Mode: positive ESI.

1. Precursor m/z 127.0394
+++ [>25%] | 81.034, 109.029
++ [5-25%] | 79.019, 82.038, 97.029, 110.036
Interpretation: Ion formula C6H7O3+; adduct and structure open. tR 0.5 min.
Peak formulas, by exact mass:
  110.036 C6H6O2+•
  109.029 C6H5O2+ (H2O lost)
  97.029 C5H5O2+ (CH2O lost)
  81.034 C5H5O+ (CH2O2 lost)
  79.019 C5H3O+ (CH4O2 lost)

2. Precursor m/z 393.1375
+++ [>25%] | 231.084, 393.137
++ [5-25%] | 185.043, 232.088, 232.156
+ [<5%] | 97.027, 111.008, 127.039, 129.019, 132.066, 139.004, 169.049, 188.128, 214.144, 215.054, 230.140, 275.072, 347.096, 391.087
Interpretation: C14H26NaO11+; most likely C14H26O11 as [M+Na]+. No structure assigned. Likely class: Organooxygen compounds. tR 0.4 min.
Candidates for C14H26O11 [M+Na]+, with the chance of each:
  CCOC1OC(CO)C(O)C(O)C1OC1OC(CO)C(O)C(O)C1O (0.14)
  CCOC1(COC2(CO)OC(CO)C(O)C2O)OC(CO)C(O)C1O (0.08)
  other (0.78)
Peak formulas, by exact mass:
  393.137 C14H26NaO11+ (precursor)
  231.084 C8H16NaO6+
  185.043 C6H10NaO5+
  127.039 C6H7O3+

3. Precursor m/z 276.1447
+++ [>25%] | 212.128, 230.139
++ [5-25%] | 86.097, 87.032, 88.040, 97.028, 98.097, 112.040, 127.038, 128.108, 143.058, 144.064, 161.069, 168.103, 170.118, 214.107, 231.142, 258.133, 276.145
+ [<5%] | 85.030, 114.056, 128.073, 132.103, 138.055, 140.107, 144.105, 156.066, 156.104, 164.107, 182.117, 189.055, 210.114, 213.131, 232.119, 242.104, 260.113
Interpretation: Ion formula C12H22NO6+; adduct and structure open. tR 0.3 min.
Peak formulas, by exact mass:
  276.145 C12H22NO6+ (precursor)
  242.104 C11H16NO5+ (CH6O lost)
  230.139 C11H20NO4+ (CH2O2 lost)
  212.128 C11H18NO3+ (CH2O2 + H2O lost)
  170.118 C9H16NO2+
  168.103 C9H14NO2+
  156.066 C7H10NO3+
  140.107 C8H14NO+
  138.055 C7H8NO2+
  128.108 C7H14NO+
  112.040 C5H6NO2+
  98.097 C6H12N+
  97.028 C5H5O2+
  88.040 C3H6NO2+
  86.097 C5H12N+

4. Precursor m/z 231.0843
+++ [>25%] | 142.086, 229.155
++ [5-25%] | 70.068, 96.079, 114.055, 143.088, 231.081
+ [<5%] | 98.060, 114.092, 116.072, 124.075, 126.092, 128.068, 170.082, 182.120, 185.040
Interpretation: Not annotated. tR 0.3 min.

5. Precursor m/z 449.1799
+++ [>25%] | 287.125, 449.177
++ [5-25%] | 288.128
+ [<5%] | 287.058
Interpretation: C21H30NaO9+; most likely C21H30O9 as [M+Na]+. No structure assigned. tR 3.8 min.
Peak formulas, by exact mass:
  449.177 C21H30NaO9+ (precursor)
  287.125 C15H20NaO4+

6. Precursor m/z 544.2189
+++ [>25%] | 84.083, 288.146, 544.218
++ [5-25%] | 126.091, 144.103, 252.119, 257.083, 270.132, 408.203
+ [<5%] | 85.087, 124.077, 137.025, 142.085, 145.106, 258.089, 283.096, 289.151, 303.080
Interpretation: C28H34NO10+; most likely C28H33NO10 as [M+H]+. No structure assigned. tR 3.9 min.
Peak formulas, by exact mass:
  544.218 C28H34NO10+ (precursor)
  408.203 C21H30NO7+
  288.146 C13H22NO6+
  283.096 C17H15O4+
  144.103 C7H14NO2+
  126.091 C7H12NO+
  124.077 C7H10NO+

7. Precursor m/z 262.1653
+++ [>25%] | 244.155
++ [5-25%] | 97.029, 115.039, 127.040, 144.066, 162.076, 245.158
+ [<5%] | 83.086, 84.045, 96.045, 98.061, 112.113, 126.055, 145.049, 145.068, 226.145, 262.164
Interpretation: C12H24NO5+; most likely C12H23NO5 as [M+H]+. No structure assigned. Likely class: Organooxygen compounds. tR 0.4 min.
Candidates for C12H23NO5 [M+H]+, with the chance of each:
  OC1COC(O)(CNC2CCCCC2)C(O)C1O (in silico) (0.04)
  3-(cyclohexylamino)-6-(hydroxymethyl)oxane-2,4,5-triol, OCC1OC(O)C(NC2CCCCC2)C(O)C1O (0.04)
  OCC1OC(O)(CNC2CCCCC2)C(O)C1O (in silico) (0.03)
  2-(cyclohexylamino)-6-(hydroxymethyl)oxane-3,4,5-triol, OCC1OC(NC2CCCCC2)C(O)C(O)C1O (0.03)
  2-(cyclohexylamino)-2-(hydroxymethyl)oxane-3,4,5-triol, OCC1(NC2CCCCC2)OCC(O)C(O)C1O (0.03)
  other (0.83)
Peak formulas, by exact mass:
  262.164 C12H24NO5+ (precursor)
  244.155 C12H22NO4+ (H2O lost)
  162.076 C6H12NO4+
  144.066 C6H10NO3+
  127.040 C6H7O3+
  115.039 C5H7O3+
  97.029 C5H5O2+
  83.086 C6H11+

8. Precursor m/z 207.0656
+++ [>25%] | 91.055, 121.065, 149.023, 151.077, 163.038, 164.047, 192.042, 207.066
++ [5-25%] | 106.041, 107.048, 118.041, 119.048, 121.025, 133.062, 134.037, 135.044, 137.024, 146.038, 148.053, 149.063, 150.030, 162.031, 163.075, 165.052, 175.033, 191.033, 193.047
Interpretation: [M+H]+, C11H10O4, COc1cc(OC)c2ccc(=O)oc2c1, Citropten [level 2]. tR 5.1 min.
Peak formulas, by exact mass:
  207.066 C11H11O4+ (precursor)
  192.042 C10H8O4+•
  164.047 C9H8O3+•
  163.075 C10H11O2+ (CO2 lost)
  162.031 C9H6O3+•
  149.023 C8H5O3+ (C3H6O lost)
  148.053 C9H8O2+•
  135.044 C8H7O2+ (C3H4O2 lost)
  134.037 C8H6O2+•
  121.065 C8H9O+ (C3H2O3 lost)

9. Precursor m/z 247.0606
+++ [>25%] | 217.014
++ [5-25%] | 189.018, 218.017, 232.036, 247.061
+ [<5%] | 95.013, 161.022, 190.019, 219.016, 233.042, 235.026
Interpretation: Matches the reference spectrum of Isopimpinellin. Formula C13H10O5, ion [M+H]+, structure COc1c2ccoc2c(OC)c2oc(=O)ccc12. Belongs to Coumarins and derivatives. tR 5.2 min.
Peak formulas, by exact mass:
  247.061 C13H11O5+ (precursor)
  95.013 C5H3O2+

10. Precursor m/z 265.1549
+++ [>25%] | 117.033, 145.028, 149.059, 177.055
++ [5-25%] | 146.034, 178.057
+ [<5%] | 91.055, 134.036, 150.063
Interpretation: Ion formula C14H21N2O3+; adduct and structure open. Another ion of the same compound would help confirm this. tR 2.0 min.
Peak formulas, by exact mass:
  177.055 C10H9O3+ (C4H12N2 lost)
  149.059 C9H9O2+
  145.028 C9H5O2+
  91.055 C7H7+

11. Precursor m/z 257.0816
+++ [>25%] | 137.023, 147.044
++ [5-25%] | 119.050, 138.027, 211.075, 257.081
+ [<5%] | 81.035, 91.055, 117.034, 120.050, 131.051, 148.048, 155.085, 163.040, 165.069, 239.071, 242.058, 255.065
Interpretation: [M+H]+ of isoliquiritigenin (C15H12O4); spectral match. Oc1ccc(C=CC(=O)c2ccc(O)cc2O)cc1 The isomer Liquiritigenin (O=C1CC(c2ccc(O)cc2)Oc2cc(O)ccc21) fits about as well. tR 4.4 min.
Peak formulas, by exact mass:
  257.081 C15H13O4+ (precursor)
  239.071 C15H11O3+ (H2O lost)
  211.075 C14H11O2+ (CH2O2 lost)
  163.040 C9H7O3+ (C6H6O lost)
  147.044 C9H7O2+
  137.023 C7H5O3+
  119.050 C8H7O+
  117.034 C8H5O+
  91.055 C7H7+

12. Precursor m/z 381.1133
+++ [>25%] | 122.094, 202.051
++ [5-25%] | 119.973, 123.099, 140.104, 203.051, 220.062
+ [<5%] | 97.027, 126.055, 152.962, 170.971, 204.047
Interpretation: Ion formula C12H26N2NaO6S2+; adduct and structure open. tR 0.8 min.
Peak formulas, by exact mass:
  220.062 C6H15NNaO4S+
  122.094 C6H13NNa+

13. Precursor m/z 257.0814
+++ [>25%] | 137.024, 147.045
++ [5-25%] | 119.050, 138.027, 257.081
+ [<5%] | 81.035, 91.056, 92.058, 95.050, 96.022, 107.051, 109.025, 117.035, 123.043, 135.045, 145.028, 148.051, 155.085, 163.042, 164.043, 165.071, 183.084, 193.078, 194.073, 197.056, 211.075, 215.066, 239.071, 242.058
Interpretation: Ion formula C15H13O4+; adduct and structure open. Likely class: Linear 1,3-diarylpropanoids. tR 3.7 min.
Peak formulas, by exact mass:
  257.081 C15H13O4+ (precursor)
  147.045 C9H7O2+
  137.024 C7H5O3+
  119.050 C8H7O+

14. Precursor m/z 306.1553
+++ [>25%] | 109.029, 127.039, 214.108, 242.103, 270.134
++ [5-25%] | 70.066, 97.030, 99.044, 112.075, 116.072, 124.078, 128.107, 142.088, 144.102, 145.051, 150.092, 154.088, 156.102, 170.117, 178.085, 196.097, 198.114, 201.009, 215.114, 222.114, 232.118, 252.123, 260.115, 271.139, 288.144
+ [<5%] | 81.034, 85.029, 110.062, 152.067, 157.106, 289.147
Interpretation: C13H24NO7+; most likely C13H23NO7 as [M+H]+. No structure assigned. tR 0.4 min.
Candidates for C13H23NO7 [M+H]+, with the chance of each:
  CCOC(=O)C1CCCN1CC(=O)C(O)C(O)C(O)CO (in silico) (0.15)
  CCOC(=O)C1CCCN1CC1(O)OC(CO)C(O)C1O (in silico) (0.03)
  CCOC(=O)C1CCCN1CC1(O)OCC(O)C(O)C1O (in silico) (0.03)
  other (0.79)
Peak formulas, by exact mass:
  288.144 C13H22NO6+ (H2O lost)
  270.134 C13H20NO5+ (2 H2O lost)
  252.123 C13H18NO4+ (3 H2O lost)
  242.103 C11H16NO5+ (C2H8O2 lost)
  232.118 C10H18NO5+ (C3H6O2 lost)
  222.114 C12H16NO3+ (CH8O4 lost)
  214.108 C10H16NO4+ (C3H8O3 lost)
  198.114 C10H16NO3+
  196.097 C10H14NO3+
  156.102 C8H14NO2+
  150.092 C9H12NO+
  144.102 C7H14NO2+
  128.107 C7H14NO+
  127.039 C6H7O3+
  116.072 C5H10NO2+
  109.029 C6H5O2+
  99.044 C5H7O2+
  85.029 C4H5O2+
  81.034 C5H5O+
  70.066 C4H8N+

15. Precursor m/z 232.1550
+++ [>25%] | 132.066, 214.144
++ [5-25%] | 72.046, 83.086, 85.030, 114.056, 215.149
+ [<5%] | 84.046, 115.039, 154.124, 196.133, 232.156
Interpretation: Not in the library, but it fragments like a known compound (O=CC(NC1CCCCC1)C(O)C(O)C(O)CO) offset by -30.0106 = -CH2O. So [M+H]+ of C11H21NO4. The link is tentative. tR 0.7 min.
Peak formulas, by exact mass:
  232.156 C11H22NO4+ (precursor)
  214.144 C11H20NO3+ (H2O lost)
  196.133 C11H18NO2+ (2 H2O lost)
  154.124 C9H16NO+ (C2H6O3 lost)
  132.066 C5H10NO3+
  114.056 C5H8NO2+
  85.030 C4H5O2+
  83.086 C6H11+

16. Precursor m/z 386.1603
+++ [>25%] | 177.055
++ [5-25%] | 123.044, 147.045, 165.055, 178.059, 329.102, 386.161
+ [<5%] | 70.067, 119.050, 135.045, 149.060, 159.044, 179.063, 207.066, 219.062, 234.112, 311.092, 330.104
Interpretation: Ion formula C21H24NO6+; adduct and structure open. tR 3.3 min.
Peak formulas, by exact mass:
  386.161 C21H24NO6+ (precursor)
  329.102 C18H17O6+ (C3H7N lost)
  234.112 C13H16NO3+
  207.066 C11H11O4+
  177.055 C10H9O3+
  165.055 C9H9O3+
  149.060 C9H9O2+
  147.045 C9H7O2+
  123.044 C7H7O2+

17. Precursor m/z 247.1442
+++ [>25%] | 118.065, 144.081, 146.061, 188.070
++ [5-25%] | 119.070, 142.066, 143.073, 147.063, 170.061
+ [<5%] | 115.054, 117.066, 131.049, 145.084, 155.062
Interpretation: Ion formula C14H19N2O2+; adduct and structure open. Likely class: Carboxylic acids and derivatives. tR 1.4 min.
Peak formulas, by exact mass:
  170.061 C11H8NO+ (C3H11NO lost)
  146.061 C9H8NO+
  144.081 C10H10N+
  143.073 C10H9N+•
  142.066 C10H8N+
  118.065 C8H8N+

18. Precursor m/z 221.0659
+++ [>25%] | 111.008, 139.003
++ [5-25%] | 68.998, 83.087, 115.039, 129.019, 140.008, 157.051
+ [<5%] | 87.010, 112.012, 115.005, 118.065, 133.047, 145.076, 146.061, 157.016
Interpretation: C8H13O7+; most likely C8H12O7 as [M+H]+. No structure assigned. Likely class: Carboxylic acids and derivatives. tR 0.8 min.
Candidates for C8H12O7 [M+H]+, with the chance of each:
  2-(2-ethoxy-2-oxoethyl)-2-hydroxybutanedioic acid, CCOC(=O)CC(O)(CC(=O)O)C(=O)O (0.40)
  Citronensauredimethylester, COC(=O)CC(O)(CC(=O)OC)C(=O)O (0.04)
  3-ethoxycarbonyl-3-hydroxypentanedioic acid, CCOC(=O)C(O)(CC(=O)O)CC(=O)O (0.03)
  other (0.53)
Peak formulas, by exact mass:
  157.051 C7H9O4+ (CH2O2 + H2O lost)
  129.019 C5H5O4+ (C3H8O3 lost)
  115.039 C5H7O3+
  111.008 C5H3O3+
  68.998 C3HO2+

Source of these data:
Source given for the study: food metagenome
Acquired on: maXis
Preparation in this study: Standard ethanol extraction of food; C18 reversed-phase UHPLC, Bruker maXis Impact QTOF, positive polarity LC-MS/MS.
Material: Tamarind_candy
Extract: ethanol
Method: C18 UHPLC, positive mode, maXis Impact
Data set: GFOP - Food - plate26 fruit/veg mixed
